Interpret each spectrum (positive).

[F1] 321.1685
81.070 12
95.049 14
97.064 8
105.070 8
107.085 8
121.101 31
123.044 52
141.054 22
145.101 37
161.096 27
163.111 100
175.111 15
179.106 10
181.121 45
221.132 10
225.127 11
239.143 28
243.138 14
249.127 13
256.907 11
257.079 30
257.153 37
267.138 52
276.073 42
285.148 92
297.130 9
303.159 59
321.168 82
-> Likely formula C18H24O5 ([M+H]+, ion C18H25O5+). (p = 0.93). tR 271 s.
Assigned peaks: 81.070 = C6H9+; 95.049 = C6H7O+; 97.064 = C6H9O+; 105.070 = C8H9+; 107.085 = C8H11+; 121.101 = C9H13+; 123.044 = C7H7O2+; 141.054 = C7H9O3+; 145.101 = C11H13+; 161.096 = C11H13O+; 163.111 = C11H15O+; 175.111 = C12H15O+; 179.106 = C11H15O2+; 181.121 = C11H17O2+; 221.132 = C17H17+; 225.127 = C16H17O+; 239.143 = C17H19O+; 243.138 = C16H19O2+; 249.127 = C18H17O+; 257.153 = C17H21O2+; 285.148 = C18H21O3+; 303.159 = C18H23O4+; 321.168 = C18H25O5+ (precursor)
Possible structures for C18H24O5 [M+H]+ (probability): CC12CCC3C(CCC4(O)C(O)C(=O)C=CC34O)C1CCC2=O, p=4%; Tricycloalternarene L, CC(CCC(=O)O)C1=CCC2(C)OC3=C(CC12)C(=O)CCC3O, p=3%; Tricycloalternarene a, CC(CCC(=O)O)C1=CCC2(C)OC3=C(CC12)C(=O)C(O)CC3, p=3%; other, p=90%

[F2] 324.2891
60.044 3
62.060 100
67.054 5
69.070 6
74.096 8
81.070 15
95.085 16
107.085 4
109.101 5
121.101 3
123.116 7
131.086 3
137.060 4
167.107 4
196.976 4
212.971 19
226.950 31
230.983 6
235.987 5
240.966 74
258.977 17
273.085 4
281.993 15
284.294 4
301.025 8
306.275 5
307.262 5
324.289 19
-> Lipid: NAE 18:2 (C20H37NO2, [M+H]+). Double-bond position and branching are not determined. tR 274 s.
Assigned peaks: 62.060 = C2H8NO+; 67.054 = C5H7+; 69.070 = C5H9+; 74.096 = C4H12N+; 81.070 = C6H9+; 95.085 = C7H11+; 109.101 = C8H13+; 123.116 = C9H15+; 307.262 = C20H35O2+; 324.289 = C20H38NO2+ (precursor)

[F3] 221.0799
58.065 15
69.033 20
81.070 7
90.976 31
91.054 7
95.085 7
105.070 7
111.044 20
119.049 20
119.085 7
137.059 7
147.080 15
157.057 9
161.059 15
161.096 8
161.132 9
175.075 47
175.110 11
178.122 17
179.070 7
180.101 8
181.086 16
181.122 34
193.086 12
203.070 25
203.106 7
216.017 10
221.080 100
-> Composition C12H13O4+; not identified further. (p = 1.00). tR 281 s.
Assigned peaks: 69.033 = C4H5O+; 81.070 = C6H9+; 91.054 = C7H7+; 105.070 = C8H9+; 111.044 = C6H7O2+; 119.049 = C8H7O+; 119.085 = C9H11+; 137.059 = C8H9O2+; 147.080 = C10H11O+; 161.059 = C10H9O2+; 175.075 = C11H11O2+; 179.070 = C10H11O3+; 193.086 = C11H13O3+; 203.070 = C12H11O3+; 221.080 = C12H13O4+ (precursor)

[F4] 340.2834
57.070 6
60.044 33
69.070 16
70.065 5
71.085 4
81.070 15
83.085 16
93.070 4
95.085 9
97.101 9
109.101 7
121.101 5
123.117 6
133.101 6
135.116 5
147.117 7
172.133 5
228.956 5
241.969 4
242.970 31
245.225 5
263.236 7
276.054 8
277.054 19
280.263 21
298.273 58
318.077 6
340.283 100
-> Composition C20H38NO3+; not identified further. (p = 1.00). tR 289 s.
Assigned peaks: 57.070 = C4H9+; 60.044 = C2H6NO+; 69.070 = C5H9+; 70.065 = C4H8N+; 71.085 = C5H11+; 81.070 = C6H9+; 83.085 = C6H11+; 93.070 = C7H9+; 95.085 = C7H11+; 97.101 = C7H13+; 109.101 = C8H13+; 121.101 = C9H13+; 123.117 = C9H15+; 133.101 = C10H13+; 135.116 = C10H15+; 147.117 = C11H15+; 172.133 = C9H18NO2+; 263.236 = C18H31O+; 280.263 = C18H34NO+; 298.273 = C18H36NO2+; 340.283 = C20H38NO3+ (precursor)

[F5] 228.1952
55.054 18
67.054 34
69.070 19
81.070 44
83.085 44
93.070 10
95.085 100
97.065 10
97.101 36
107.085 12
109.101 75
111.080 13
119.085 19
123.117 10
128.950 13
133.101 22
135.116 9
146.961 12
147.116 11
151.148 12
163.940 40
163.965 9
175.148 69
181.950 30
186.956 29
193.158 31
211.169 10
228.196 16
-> Composition C13H26NO2+; not identified further. (p = 1.00). tR 296 s.
Assigned peaks: 55.054 = C4H7+; 67.054 = C5H7+; 69.070 = C5H9+; 81.070 = C6H9+; 83.085 = C6H11+; 93.070 = C7H9+; 95.085 = C7H11+; 97.065 = C6H9O+; 97.101 = C7H13+; 107.085 = C8H11+; 109.101 = C8H13+; 111.080 = C7H11O+; 119.085 = C9H11+; 123.117 = C9H15+; 133.101 = C10H13+; 135.116 = C10H15+; 147.116 = C11H15+; 151.148 = C11H19+; 175.148 = C13H19+; 193.158 = C13H21O+; 211.169 = C13H23O2+; 228.196 = C13H26NO2+ (precursor)

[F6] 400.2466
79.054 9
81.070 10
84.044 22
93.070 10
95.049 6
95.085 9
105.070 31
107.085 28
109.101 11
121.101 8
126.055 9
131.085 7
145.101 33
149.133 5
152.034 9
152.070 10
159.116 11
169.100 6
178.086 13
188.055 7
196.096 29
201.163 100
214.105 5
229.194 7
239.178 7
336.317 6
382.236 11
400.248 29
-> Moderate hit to Altersetin, CC=CC=CC1C=CC2CC(C)CCC2C1(C)C(O)=C1C(=O)C(C(C)O)N=C1O; C24H33NO4 as [M+H]+. The formula is firmer than the structure. Ambiguous: CC=CC=CC1C=CC2CC(C)CCC2C1(C)C(=O)c1c(O)[nH]c(C(C)O)c1O fits too. (Organoheterocyclic compounds / Pyrrolines). tR 298 s.
Assigned peaks: 79.054 = C6H7+; 81.070 = C6H9+; 84.044 = C4H6NO+; 93.070 = C7H9+; 95.085 = C7H11+; 105.070 = C8H9+; 107.085 = C8H11+; 109.101 = C8H13+; 121.101 = C9H13+; 131.085 = C10H11+; 145.101 = C11H13+; 152.034 = C7H6NO3+; 152.070 = C8H10NO2+; 159.116 = C12H15+; 178.086 = C10H12NO2+; 196.096 = C10H14NO3+; 201.163 = C15H21+; 382.236 = C24H32NO3+; 400.248 = C24H34NO4+ (precursor)

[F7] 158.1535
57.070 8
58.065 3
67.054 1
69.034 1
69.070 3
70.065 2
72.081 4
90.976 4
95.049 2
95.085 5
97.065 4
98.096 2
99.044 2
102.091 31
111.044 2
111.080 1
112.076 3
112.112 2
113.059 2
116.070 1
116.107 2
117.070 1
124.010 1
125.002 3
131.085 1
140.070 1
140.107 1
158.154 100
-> Likely formula C9H19NO ([M+H]+, ion C9H20NO+). (p = 0.91). tR 299 s.
Assigned peaks: 57.070 = C4H9+; 58.065 = C3H8N+; 69.034 = C4H5O+; 69.070 = C5H9+; 70.065 = C4H8N+; 72.081 = C4H10N+; 95.085 = C7H11+; 98.096 = C6H12N+; 102.091 = C5H12NO+; 112.112 = C7H14N+; 116.107 = C6H14NO+; 158.154 = C9H20NO+ (precursor)

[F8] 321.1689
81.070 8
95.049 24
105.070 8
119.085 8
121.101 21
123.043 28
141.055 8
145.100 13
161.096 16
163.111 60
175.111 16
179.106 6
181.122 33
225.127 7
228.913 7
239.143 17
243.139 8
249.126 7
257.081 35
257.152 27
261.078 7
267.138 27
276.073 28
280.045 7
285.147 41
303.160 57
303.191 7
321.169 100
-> Likely formula C18H24O5 ([M+H]+, ion C18H25O5+). (p = 0.92). tR 301 s.
Assigned peaks: 81.070 = C6H9+; 95.049 = C6H7O+; 105.070 = C8H9+; 119.085 = C9H11+; 121.101 = C9H13+; 123.043 = C7H7O2+; 141.055 = C7H9O3+; 145.100 = C11H13+; 161.096 = C11H13O+; 163.111 = C11H15O+; 175.111 = C12H15O+; 179.106 = C11H15O2+; 181.122 = C11H17O2+; 225.127 = C16H17O+; 239.143 = C17H19O+; 249.126 = C18H17O+; 267.138 = C18H19O2+; 285.147 = C18H21O3+; 321.169 = C18H25O5+ (precursor)
Possible structures for C18H24O5 [M+H]+ (probability): CC12CCC3C(CCC4(O)C(O)C(=O)C=CC34O)C1CCC2=O, p=4%; Tricycloalternarene L, CC(CCC(=O)O)C1=CCC2(C)OC3=C(CC12)C(=O)CCC3O, p=3%; Tricycloalternarene a, CC(CCC(=O)O)C1=CCC2(C)OC3=C(CC12)C(=O)C(O)CC3, p=3%; other, p=90%

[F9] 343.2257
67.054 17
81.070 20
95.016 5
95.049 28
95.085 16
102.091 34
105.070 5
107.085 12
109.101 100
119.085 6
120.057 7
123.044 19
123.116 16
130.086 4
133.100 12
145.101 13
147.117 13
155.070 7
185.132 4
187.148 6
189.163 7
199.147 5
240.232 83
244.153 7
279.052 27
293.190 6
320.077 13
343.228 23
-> Composition C22H31O3+; not identified further. (p = 0.96). tR 310 s.
Assigned peaks: 67.054 = C5H7+; 81.070 = C6H9+; 95.049 = C6H7O+; 95.085 = C7H11+; 105.070 = C8H9+; 107.085 = C8H11+; 109.101 = C8H13+; 119.085 = C9H11+; 123.044 = C7H7O2+; 123.116 = C9H15+; 133.100 = C10H13+; 145.101 = C11H13+; 147.117 = C11H15+; 155.070 = C8H11O3+; 185.132 = C14H17+; 187.148 = C14H19+; 189.163 = C14H21+; 199.147 = C15H19+; 293.190 = C21H25O+; 343.228 = C22H31O3+ (precursor)

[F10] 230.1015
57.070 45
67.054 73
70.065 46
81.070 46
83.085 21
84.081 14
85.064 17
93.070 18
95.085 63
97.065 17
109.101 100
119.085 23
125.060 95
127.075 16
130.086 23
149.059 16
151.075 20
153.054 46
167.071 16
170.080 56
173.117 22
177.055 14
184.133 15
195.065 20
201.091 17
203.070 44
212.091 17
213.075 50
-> Composition C10H16NO5+; not identified further. (p = 1.00). tR 312 s.
Assigned peaks: 57.070 = C4H9+; 67.054 = C5H7+; 81.070 = C6H9+; 83.085 = C6H11+; 85.064 = C5H9O+; 93.070 = C7H9+; 95.085 = C7H11+; 97.065 = C6H9O+; 109.101 = C8H13+; 119.085 = C9H11+; 125.060 = C7H9O2+; 127.075 = C7H11O2+; 149.059 = C9H9O2+; 151.075 = C9H11O2+; 153.054 = C8H9O3+; 170.080 = C8H12NO3+; 177.055 = C10H9O3+; 195.065 = C10H11O4+; 212.091 = C10H14NO4+; 213.075 = C10H13O5+

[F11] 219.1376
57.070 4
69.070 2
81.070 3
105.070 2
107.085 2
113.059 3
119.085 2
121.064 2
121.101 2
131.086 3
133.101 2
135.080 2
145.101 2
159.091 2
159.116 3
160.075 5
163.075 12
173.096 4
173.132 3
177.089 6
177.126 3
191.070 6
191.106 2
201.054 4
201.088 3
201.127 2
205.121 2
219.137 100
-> Composition C14H19O2+; not identified further. (p = 0.93). tR 312 s.
Assigned peaks: 57.070 = C4H9+; 69.070 = C5H9+; 81.070 = C6H9+; 105.070 = C8H9+; 107.085 = C8H11+; 113.059 = C6H9O2+; 119.085 = C9H11+; 121.064 = C8H9O+; 121.101 = C9H13+; 131.086 = C10H11+; 133.101 = C10H13+; 135.080 = C9H11O+; 145.101 = C11H13+; 159.116 = C12H15+; 163.075 = C10H11O2+; 173.096 = C12H13O+; 173.132 = C13H17+; 177.126 = C12H17O+; 191.106 = C12H15O2+; 201.127 = C14H17O+; 205.121 = C13H17O2+; 219.137 = C14H19O2+ (precursor)

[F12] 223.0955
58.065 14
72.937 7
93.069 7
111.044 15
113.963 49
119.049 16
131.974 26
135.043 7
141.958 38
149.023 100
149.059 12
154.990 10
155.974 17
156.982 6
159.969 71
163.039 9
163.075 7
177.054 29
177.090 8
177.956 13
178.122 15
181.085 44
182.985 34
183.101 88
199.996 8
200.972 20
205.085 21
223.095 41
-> Likely formula C12H14O4 ([M+H]+, ion C12H15O4+). (p = 0.97). tR 319 s.
Assigned peaks: 93.069 = C7H9+; 111.044 = C6H7O2+; 119.049 = C8H7O+; 135.043 = C8H7O2+; 149.023 = C8H5O3+; 149.059 = C9H9O2+; 163.039 = C9H7O3+; 163.075 = C10H11O2+; 177.054 = C10H9O3+; 177.090 = C11H13O2+; 181.085 = C10H13O3+; 205.085 = C12H13O3+; 223.095 = C12H15O4+ (precursor)

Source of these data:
MS platform: Q Exactive
Preparation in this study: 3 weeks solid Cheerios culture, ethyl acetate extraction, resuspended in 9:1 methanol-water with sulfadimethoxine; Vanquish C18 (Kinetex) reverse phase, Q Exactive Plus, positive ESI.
Extract: ethyl acetate
Time: 3 weeks
Method: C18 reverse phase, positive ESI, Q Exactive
Run type: medium control
Material: fungal culture extract
Project: Chemical and Genetic Fungal Diversity
